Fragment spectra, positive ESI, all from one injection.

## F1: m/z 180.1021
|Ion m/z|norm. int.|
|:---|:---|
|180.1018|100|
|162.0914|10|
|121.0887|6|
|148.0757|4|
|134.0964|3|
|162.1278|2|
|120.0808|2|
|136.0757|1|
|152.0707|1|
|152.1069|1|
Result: Likely formula C10H13NO2 ([M+H]+, ion C10H14NO2+). Observed at 40 s.
Annotated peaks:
120.0808 C8H10N+ (loss of C2H4O2)
121.0887 C8H11N+•
134.0964 C9H12N+ (loss of CH2O2)
136.0757 C8H10NO+ (loss of C2H4O)
148.0757 C9H10NO+ (loss of CH4O)
152.0707 C8H10NO2+ (loss of C2H4)
152.1069 C9H14NO+ (loss of CO)
162.0914 C10H12NO+ (loss of H2O)
180.1018 precursor
Candidates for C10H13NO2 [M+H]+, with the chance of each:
fusaric acid, CCCCc1ccc(C(=O)O)nc1: 10%
3-(5-ethyl-2-pyridinyl)propanoic acid, CCc1ccc(CCC(=O)O)nc1: 4%
other: 86%

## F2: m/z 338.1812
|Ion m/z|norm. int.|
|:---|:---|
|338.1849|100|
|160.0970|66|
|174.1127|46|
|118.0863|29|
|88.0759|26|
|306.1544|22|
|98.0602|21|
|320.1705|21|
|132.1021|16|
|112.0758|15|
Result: No confident match or formula. Observed at 54 s.

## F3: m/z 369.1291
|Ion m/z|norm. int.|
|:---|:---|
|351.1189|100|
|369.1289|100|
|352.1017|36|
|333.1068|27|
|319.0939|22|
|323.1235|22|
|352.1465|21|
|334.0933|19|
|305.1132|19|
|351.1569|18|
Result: Ion formula C16H21N2O8+; adduct and structure open. Observed at 121 s.
Annotated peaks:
305.1132 C15H17N2O5+ (loss of CH2O2 + H2O)
323.1235 C15H19N2O6+ (loss of CH2O2)
334.0933 C16H16NO7+ (loss of H2O + NH3)
351.1189 C16H19N2O7+ (loss of H2O)
369.1289 precursor

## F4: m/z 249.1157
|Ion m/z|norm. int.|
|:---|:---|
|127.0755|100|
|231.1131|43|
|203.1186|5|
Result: Not annotated. Observed at 147 s.

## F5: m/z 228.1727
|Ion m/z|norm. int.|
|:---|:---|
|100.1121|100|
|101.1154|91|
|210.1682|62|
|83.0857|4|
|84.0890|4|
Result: Unassigned. Observed at 166 s.

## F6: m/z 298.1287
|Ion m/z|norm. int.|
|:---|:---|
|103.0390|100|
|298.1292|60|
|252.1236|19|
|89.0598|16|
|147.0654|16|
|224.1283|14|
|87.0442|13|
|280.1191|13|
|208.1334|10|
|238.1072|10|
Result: Ion formula C14H20NO6+; adduct and structure open. Observed at 177 s.
Annotated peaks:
87.0442 C4H7O2+
89.0598 C4H9O2+
103.0390 C4H7O3+
147.0654 C6H11O4+
208.1334 C12H18NO2+ (loss of C2H2O4)
224.1283 C12H18NO3+ (loss of C2H2O3)
238.1072 C12H16NO4+ (loss of C2H4O2)
252.1236 C13H18NO4+ (loss of CH2O2)
280.1191 C14H18NO5+ (loss of H2O)
298.1292 precursor

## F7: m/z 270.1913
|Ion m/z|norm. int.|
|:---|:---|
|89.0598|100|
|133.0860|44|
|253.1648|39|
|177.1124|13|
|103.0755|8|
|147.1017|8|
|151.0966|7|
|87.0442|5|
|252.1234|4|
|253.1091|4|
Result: Likely formula C11H24O6 ([M+NH4]+, ion C11H28NO6+). Class: Organooxygen compounds. Observed at 179 s.
Annotated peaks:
87.0442 C4H7O2+
89.0598 C4H9O2+
103.0755 C5H11O2+
133.0860 C6H13O3+
147.1017 C7H15O3+
151.0966 C6H15O4+
177.1124 C8H17O4+ (loss of C3H11NO2)
253.1648 C11H25O6+ (loss of NH3)
Candidates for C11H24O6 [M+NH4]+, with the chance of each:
CC(CO)OCCOCCOCCOCCO (in silico): 10%
CC(O)COCCOCCOCCOCCO: 10%
2,5,8,11,14-Pentaoxahexadecan-16-ol, COCCOCCOCCOCCOCCO: 7%
other: 73%

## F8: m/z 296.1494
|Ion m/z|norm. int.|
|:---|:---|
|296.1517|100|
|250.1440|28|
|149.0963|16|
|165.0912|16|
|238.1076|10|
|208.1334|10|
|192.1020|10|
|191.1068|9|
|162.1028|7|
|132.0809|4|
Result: No confident match or formula. Observed at 189 s.

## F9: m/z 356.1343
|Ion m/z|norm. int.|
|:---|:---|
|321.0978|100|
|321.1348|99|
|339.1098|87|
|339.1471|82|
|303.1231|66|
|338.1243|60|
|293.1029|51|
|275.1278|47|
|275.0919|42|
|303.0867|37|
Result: Ion formula C16H22NO8+; adduct and structure open. Observed at 197 s.
Annotated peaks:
275.0919 C15H15O5+ (loss of CH7NO3)
293.1029 C15H17O6+ (loss of CH5NO2)
303.0867 C16H15O6+ (loss of 2 H2O + NH3)
321.0978 C16H17O7+ (loss of H2O + NH3)
338.1243 C16H20NO7+ (loss of H2O)

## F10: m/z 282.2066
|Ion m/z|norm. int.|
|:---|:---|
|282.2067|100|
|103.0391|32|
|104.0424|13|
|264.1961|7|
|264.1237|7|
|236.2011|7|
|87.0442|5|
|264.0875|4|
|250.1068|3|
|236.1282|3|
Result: Ion formula C16H28NO3+; adduct and structure open. Observed at 220 s.
Annotated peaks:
87.0442 C4H7O2+
103.0391 C4H7O3+
236.2011 C15H26NO+ (loss of CH2O2)
264.1961 C16H26NO2+ (loss of H2O)
282.2067 precursor

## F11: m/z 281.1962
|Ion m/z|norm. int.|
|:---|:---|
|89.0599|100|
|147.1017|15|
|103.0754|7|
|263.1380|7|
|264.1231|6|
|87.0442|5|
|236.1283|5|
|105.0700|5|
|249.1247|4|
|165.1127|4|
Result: Likely formula C13H28O6 ([M+H]+, ion C13H29O6+). Observed at 243 s.
Annotated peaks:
87.0442 C4H7O2+
89.0599 C4H9O2+
103.0754 C5H11O2+
105.0700 C8H9+
147.1017 C7H15O3+

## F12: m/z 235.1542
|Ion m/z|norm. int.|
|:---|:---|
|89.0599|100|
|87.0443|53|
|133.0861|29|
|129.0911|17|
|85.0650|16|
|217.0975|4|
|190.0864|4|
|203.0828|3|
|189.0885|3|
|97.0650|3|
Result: Likely formula C11H22O5 ([M+H]+, ion C11H23O5+). Class: Organooxygen compounds. Observed at 244 s.
Annotated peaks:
85.0650 C5H9O+
87.0443 C4H7O2+
89.0599 C4H9O2+
129.0911 C7H13O2+
133.0861 C6H13O3+
Candidates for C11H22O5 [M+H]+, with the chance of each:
2-[2-[2-(2-prop-2-enoxyethoxy)ethoxy]ethoxy]ethanol, C=CCOCCOCCOCCOCCO: 38%
2-[2-[2-(2-prop-1-en-2-yloxyethoxy)ethoxy]ethoxy]ethanol, C=C(C)OCCOCCOCCOCCO: 12%
other: 50%

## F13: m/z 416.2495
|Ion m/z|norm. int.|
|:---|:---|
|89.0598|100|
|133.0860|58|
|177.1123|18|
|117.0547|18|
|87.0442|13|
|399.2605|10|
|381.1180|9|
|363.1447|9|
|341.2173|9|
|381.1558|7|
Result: Likely formula C17H34O10 ([M+NH4]+, ion C17H38NO10+). Observed at 255 s.
Annotated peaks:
87.0442 C4H7O2+
89.0598 C4H9O2+
117.0547 C5H9O3+
133.0860 C6H13O3+
177.1123 C8H17O4+
341.2173 C15H33O8+ (loss of C2H5NO2)
Candidates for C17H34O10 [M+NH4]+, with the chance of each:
O=C(O)CCOCCOCCOCCOCCOCCOCCOCCO: 9%
COC(=O)COCCOCCOCCOCCOCCOCCOCCO: 9%
other: 82%

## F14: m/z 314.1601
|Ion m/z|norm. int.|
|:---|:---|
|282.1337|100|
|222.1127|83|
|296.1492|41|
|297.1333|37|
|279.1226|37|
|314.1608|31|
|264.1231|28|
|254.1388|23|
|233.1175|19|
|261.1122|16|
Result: Ion formula C15H24NO6+; adduct and structure open. Observed at 257 s.
Annotated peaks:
222.1127 C12H16NO3+ (loss of C3H8O3)
233.1175 C14H17O3+ (loss of CH7NO3)
254.1388 C13H20NO4+ (loss of C2H4O2)
261.1122 C15H17O4+ (loss of 2 H2O + NH3)
264.1231 C14H18NO4+ (loss of CH6O2)
279.1226 C15H19O5+ (loss of H2O + NH3)
282.1337 C14H20NO5+ (loss of CH4O)
296.1492 C15H22NO5+ (loss of H2O)
297.1333 C15H21O6+ (loss of NH3)
314.1608 precursor

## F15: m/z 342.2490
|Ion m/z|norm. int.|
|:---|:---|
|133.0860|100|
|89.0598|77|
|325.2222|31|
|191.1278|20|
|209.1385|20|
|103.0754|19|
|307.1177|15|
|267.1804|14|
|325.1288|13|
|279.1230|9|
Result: Likely formula C15H32O7 ([M+NH4]+, ion C15H36NO7+). Class: Organooxygen compounds. Observed at 258 s.
Annotated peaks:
89.0598 C4H9O2+
103.0754 C5H11O2+
133.0860 C6H13O3+
209.1385 C9H21O5+
267.1804 C12H27O6+ (loss of C3H9NO)
325.2222 C15H33O7+ (loss of NH3)

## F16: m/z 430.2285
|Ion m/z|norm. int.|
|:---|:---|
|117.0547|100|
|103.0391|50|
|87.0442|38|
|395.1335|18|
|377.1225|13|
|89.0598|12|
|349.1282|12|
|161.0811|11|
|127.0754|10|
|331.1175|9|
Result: Likely formula C17H32O11 ([M+NH4]+, ion C17H36NO11+). Class: Carboxylic acids and derivatives. Observed at 262 s.
Annotated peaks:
87.0442 C4H7O2+
89.0598 C4H9O2+
103.0391 C4H7O3+
117.0547 C5H9O3+
127.0754 C7H11O2+
161.0811 C7H13O4+
Candidates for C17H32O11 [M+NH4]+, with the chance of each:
COC(=O)COCCOCCOCCOCCOCCOCCOCC(=O)O: 44%
other: 56%

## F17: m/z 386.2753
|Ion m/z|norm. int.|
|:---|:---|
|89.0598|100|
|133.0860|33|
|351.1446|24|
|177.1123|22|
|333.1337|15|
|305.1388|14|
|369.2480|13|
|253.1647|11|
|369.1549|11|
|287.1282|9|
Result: Likely formula C17H36O8 ([M+NH4]+, ion C17H40NO8+). Class: Organooxygen compounds. Observed at 272 s.
Annotated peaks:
89.0598 C4H9O2+
133.0860 C6H13O3+
177.1123 C8H17O4+
253.1647 C11H25O6+
369.2480 C17H37O8+ (loss of NH3)

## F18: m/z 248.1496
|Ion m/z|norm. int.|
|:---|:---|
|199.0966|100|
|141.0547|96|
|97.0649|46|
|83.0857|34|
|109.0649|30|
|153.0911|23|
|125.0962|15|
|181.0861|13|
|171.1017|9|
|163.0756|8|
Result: Likely formula C11H18O5 ([M+NH4]+, ion C11H22NO5+). Observed at 281 s.
Annotated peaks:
83.0857 C6H11+
97.0649 C6H9O+
109.0649 C7H9O+
125.0962 C8H13O+
153.0911 C9H13O2+ (loss of C2H9NO3)
163.0756 C10H11O2+ (loss of CH11NO3)
171.1017 C9H15O3+ (loss of C2H7NO2)
181.0861 C10H13O3+ (loss of CH9NO2)
199.0966 C10H15O4+ (loss of CH7NO)

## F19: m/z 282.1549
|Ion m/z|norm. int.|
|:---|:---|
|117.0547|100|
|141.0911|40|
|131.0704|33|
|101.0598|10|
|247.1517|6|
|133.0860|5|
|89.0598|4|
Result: Likely formula C11H20O7 ([M+NH4]+, ion C11H24NO7+). Observed at 283 s.
Annotated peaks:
89.0598 C4H9O2+
101.0598 C5H9O2+
117.0547 C5H9O3+
131.0704 C6H11O3+
133.0860 C6H13O3+
141.0911 C8H13O2+

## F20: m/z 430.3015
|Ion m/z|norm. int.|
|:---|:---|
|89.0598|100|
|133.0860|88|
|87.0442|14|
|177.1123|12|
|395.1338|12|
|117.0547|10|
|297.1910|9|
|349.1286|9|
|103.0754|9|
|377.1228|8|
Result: Likely formula C19H40O9 ([M+NH4]+, ion C19H44NO9+). Class: Organooxygen compounds. Observed at 285 s.
Annotated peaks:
87.0442 C4H7O2+
89.0598 C4H9O2+
103.0754 C5H11O2+
117.0547 C5H9O3+
133.0860 C6H13O3+
177.1123 C8H17O4+
297.1910 C13H29O7+

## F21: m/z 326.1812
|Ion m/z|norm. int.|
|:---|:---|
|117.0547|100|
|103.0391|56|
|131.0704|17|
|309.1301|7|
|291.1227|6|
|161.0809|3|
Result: Likely formula C13H24O8 ([M+NH4]+, ion C13H28NO8+). Class: Carboxylic acids and derivatives. Observed at 285 s.
Annotated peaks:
103.0391 C4H7O3+
117.0547 C5H9O3+
131.0704 C6H11O3+
Candidates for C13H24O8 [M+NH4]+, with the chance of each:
CCOC(=O)COCCOCCOCCOCC(=O)OC (in silico): 7%
COC(=O)CCOCCOCCOCCOCCC(=O)O: 6%
COC(=O)COCCOCCOCCOCCOCC=O: 5%
other: 82%

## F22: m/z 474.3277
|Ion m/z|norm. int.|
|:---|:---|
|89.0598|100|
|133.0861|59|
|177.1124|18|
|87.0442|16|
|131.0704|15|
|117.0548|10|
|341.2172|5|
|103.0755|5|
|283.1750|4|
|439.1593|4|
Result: Likely formula C21H44O10 ([M+NH4]+, ion C21H48NO10+). Observed at 294 s.
Annotated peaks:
87.0442 C4H7O2+
89.0598 C4H9O2+
103.0755 C5H11O2+
117.0548 C5H9O3+
131.0704 C6H11O3+
133.0861 C6H13O3+
177.1124 C8H17O4+
283.1750 C12H27O7+
341.2172 C15H33O8+

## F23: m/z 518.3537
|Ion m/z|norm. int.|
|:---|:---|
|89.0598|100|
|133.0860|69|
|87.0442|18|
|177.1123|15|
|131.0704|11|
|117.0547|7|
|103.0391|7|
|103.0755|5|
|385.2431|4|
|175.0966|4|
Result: Likely formula C23H48O11 ([M+NH4]+, ion C23H52NO11+). Observed at 303 s.
Annotated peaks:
87.0442 C4H7O2+
89.0598 C4H9O2+
103.0391 C4H7O3+
103.0755 C5H11O2+
117.0547 C5H9O3+
131.0704 C6H11O3+
133.0860 C6H13O3+
177.1123 C8H17O4+

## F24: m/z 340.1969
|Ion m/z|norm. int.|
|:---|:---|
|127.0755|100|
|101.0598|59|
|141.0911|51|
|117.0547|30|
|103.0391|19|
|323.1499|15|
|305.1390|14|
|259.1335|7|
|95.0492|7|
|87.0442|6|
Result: Likely formula C14H26O8 ([M+NH4]+, ion C14H30NO8+). Observed at 309 s.
Annotated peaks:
87.0442 C4H7O2+
95.0492 C6H7O+
101.0598 C5H9O2+
103.0391 C4H7O3+
117.0547 C5H9O3+
127.0755 C7H11O2+
141.0911 C8H13O2+

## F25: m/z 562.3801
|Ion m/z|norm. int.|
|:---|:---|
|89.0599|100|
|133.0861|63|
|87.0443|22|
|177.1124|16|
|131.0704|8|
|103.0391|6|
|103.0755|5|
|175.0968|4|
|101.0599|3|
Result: Likely formula C25H52O12 ([M+NH4]+, ion C25H56NO12+). Class: Organooxygen compounds. Observed at 312 s.
Annotated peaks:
87.0443 C4H7O2+
89.0599 C4H9O2+
103.0391 C4H7O3+
103.0755 C5H11O2+
131.0704 C6H11O3+
133.0861 C6H13O3+
177.1124 C8H17O4+
Candidates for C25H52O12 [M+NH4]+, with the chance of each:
CC(C)OCCOCCOCCOCCOCCOCCOCCOCCOCCOCCOCCO: 6%
CCOCCOCCOCCOCCOCCOCCOCCOCCOCCOCCOCCOC: 5%
CC(COCCOCCOCCOCCOCCO)OCC(C)OCC(C)OCCOCCOCCO (in silico): 4%
other: 85%

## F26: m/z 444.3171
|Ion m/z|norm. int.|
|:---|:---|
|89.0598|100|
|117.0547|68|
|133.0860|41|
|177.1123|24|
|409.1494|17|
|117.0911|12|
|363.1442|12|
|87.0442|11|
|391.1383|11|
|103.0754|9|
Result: Likely formula C20H42O9 ([M+NH4]+, ion C20H46NO9+). Class: Organooxygen compounds. Observed at 313 s.
Annotated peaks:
87.0442 C4H7O2+
89.0598 C4H9O2+
103.0754 C5H11O2+
117.0547 C5H9O3+
117.0911 C6H13O2+
133.0860 C6H13O3+
177.1123 C8H17O4+

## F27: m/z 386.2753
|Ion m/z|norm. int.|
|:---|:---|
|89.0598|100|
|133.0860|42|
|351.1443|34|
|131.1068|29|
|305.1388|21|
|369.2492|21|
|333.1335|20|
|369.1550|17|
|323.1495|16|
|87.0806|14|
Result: Likely formula C17H36O8 ([M+NH4]+, ion C17H40NO8+). Class: Organooxygen compounds. Observed at 314 s.
Annotated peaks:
87.0806 C5H11O+
89.0598 C4H9O2+
131.1068 C7H15O2+
133.0860 C6H13O3+
369.2492 C17H37O8+ (loss of NH3)
Candidates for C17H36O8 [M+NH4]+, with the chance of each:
CCCOCCOCCOCCOCCOCCOCCOCCO: 27%
CC(C)OCCOCCOCCOCCOCCOCCOCCO: 7%
other: 66%

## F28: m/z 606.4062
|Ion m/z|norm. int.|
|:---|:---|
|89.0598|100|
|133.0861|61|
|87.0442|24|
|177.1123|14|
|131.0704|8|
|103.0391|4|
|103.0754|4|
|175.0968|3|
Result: Likely formula C27H56O13 ([M+NH4]+, ion C27H60NO13+). Class: Organooxygen compounds. Observed at 319 s.
Annotated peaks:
87.0442 C4H7O2+
89.0598 C4H9O2+
103.0391 C4H7O3+
103.0754 C5H11O2+
131.0704 C6H11O3+
133.0861 C6H13O3+
177.1123 C8H17O4+

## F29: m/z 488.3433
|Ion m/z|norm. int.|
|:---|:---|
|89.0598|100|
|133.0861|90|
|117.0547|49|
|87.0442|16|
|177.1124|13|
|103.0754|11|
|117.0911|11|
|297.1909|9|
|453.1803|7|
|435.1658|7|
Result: Likely formula C22H46O10 ([M+NH4]+, ion C22H50NO10+). Observed at 321 s.
Annotated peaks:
87.0442 C4H7O2+
89.0598 C4H9O2+
103.0754 C5H11O2+
117.0547 C5H9O3+
117.0911 C6H13O2+
133.0861 C6H13O3+
177.1124 C8H17O4+
297.1909 C13H29O7+

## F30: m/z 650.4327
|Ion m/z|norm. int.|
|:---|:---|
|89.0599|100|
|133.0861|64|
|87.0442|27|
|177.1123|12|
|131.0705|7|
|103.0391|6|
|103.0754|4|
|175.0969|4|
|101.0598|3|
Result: Likely formula C29H60O14 ([M+NH4]+, ion C29H64NO14+). Class: Organooxygen compounds. Observed at 326 s.
Annotated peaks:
87.0442 C4H7O2+
89.0599 C4H9O2+
103.0391 C4H7O3+
103.0754 C5H11O2+
131.0705 C6H11O3+
133.0861 C6H13O3+
175.0969 C8H15O4+
177.1123 C8H17O4+

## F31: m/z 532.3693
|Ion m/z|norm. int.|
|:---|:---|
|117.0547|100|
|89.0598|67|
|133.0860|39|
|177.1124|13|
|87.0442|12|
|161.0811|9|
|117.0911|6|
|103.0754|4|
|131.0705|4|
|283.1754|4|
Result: Likely formula C24H50O11 ([M+NH4]+, ion C24H54NO11+). Class: Organooxygen compounds. Observed at 329 s.
Annotated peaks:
87.0442 C4H7O2+
89.0598 C4H9O2+
103.0754 C5H11O2+
117.0547 C5H9O3+
117.0911 C6H13O2+
133.0860 C6H13O3+
161.0811 C7H13O4+
177.1124 C8H17O4+
Candidates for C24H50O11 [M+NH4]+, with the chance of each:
COCCOCCOCCOCCOCCOCCOCCOCCOCCOCCOC(C)C: 19%
other: 81%

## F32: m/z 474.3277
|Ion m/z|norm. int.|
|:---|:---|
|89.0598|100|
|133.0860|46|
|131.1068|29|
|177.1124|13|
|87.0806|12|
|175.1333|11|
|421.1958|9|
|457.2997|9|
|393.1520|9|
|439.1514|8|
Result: Likely formula C21H44O10 ([M+NH4]+, ion C21H48NO10+). Class: Organooxygen compounds. Observed at 335 s.
Annotated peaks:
87.0806 C5H11O+
89.0598 C4H9O2+
131.1068 C7H15O2+
133.0860 C6H13O3+
175.1333 C9H19O3+
177.1124 C8H17O4+
Candidates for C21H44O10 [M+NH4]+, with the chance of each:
CCCOCCOCCOCCOCCOCCOCCOCCOCCOCCO: 16%
CC(C)OCCOCCOCCOCCOCCOCCOCCOCCOCCO: 5%
other: 79%

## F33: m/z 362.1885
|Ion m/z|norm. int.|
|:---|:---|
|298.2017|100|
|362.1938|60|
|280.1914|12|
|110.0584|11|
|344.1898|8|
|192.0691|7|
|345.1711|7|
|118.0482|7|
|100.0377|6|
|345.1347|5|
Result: Not annotated. Observed at 363 s.

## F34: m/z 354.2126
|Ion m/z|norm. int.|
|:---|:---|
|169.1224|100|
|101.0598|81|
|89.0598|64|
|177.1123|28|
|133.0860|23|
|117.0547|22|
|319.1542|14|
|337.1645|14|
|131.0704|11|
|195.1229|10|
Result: Likely formula C15H28O8 ([M+NH4]+, ion C15H32NO8+). Observed at 375 s.
Annotated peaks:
89.0598 C4H9O2+
101.0598 C5H9O2+
117.0547 C5H9O3+
131.0704 C6H11O3+
133.0860 C6H13O3+
169.1224 C10H17O2+
177.1123 C8H17O4+
195.1229 C8H19O5+

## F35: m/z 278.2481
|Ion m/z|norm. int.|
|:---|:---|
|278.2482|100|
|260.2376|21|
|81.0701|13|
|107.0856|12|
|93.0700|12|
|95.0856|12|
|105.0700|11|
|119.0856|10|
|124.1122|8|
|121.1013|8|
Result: Ion formula C18H32NO+; adduct and structure open. Observed at 379 s.
Annotated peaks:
81.0701 C6H9+
93.0700 C7H9+
95.0856 C7H11+
105.0700 C8H9+
107.0856 C8H11+
119.0856 C9H11+
121.1013 C9H13+
124.1122 C8H14N+
260.2376 C18H30N+ (loss of H2O)
278.2482 precursor

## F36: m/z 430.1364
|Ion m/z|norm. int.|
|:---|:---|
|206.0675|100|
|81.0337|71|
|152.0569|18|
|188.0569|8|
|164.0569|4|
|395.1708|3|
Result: Unknown. Observed at 382 s.

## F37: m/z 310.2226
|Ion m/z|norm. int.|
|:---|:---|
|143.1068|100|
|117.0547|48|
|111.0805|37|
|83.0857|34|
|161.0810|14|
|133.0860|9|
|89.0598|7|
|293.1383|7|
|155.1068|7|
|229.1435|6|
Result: Likely formula C14H28O6 ([M+NH4]+, ion C14H32NO6+). Observed at 388 s.
Annotated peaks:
83.0857 C6H11+
89.0598 C4H9O2+
111.0805 C7H11O+
117.0547 C5H9O3+
133.0860 C6H13O3+
143.1068 C8H15O2+
155.1068 C9H15O2+
161.0810 C7H13O4+
229.1435 C12H21O4+ (loss of C2H11NO2)

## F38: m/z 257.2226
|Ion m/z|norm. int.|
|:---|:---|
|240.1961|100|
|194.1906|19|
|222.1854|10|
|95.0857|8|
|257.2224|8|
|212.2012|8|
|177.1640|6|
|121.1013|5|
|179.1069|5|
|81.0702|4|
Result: Likely formula C14H28N2O2 ([M+H]+, ion C14H29N2O2+). Class: Fatty Acyls. Observed at 404 s.
Annotated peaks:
81.0702 C6H9+
95.0857 C7H11+
121.1013 C9H13+
177.1640 C13H21+ (loss of CH8N2O2)
194.1906 C13H24N+ (loss of CH5NO2)
212.2012 C13H26NO+ (loss of CH3NO)
222.1854 C14H24NO+ (loss of H2O + NH3)
240.1961 C14H26NO2+ (loss of NH3)
257.2224 precursor
Candidates, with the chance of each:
tetradecanediamide, NC(=O)CCCCCCCCCCCCC(N)=O as [M+H]+: 44%
13-cyanotridecanoic acid, N#CCCCCCCCCCCCCC(=O)O as [M+NH4]+: 7%
other: 49%

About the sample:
Source given for the study: Ocean Environmental Samples
Mass spectrometer: Q Exactive
Method: Q Exactive
Title: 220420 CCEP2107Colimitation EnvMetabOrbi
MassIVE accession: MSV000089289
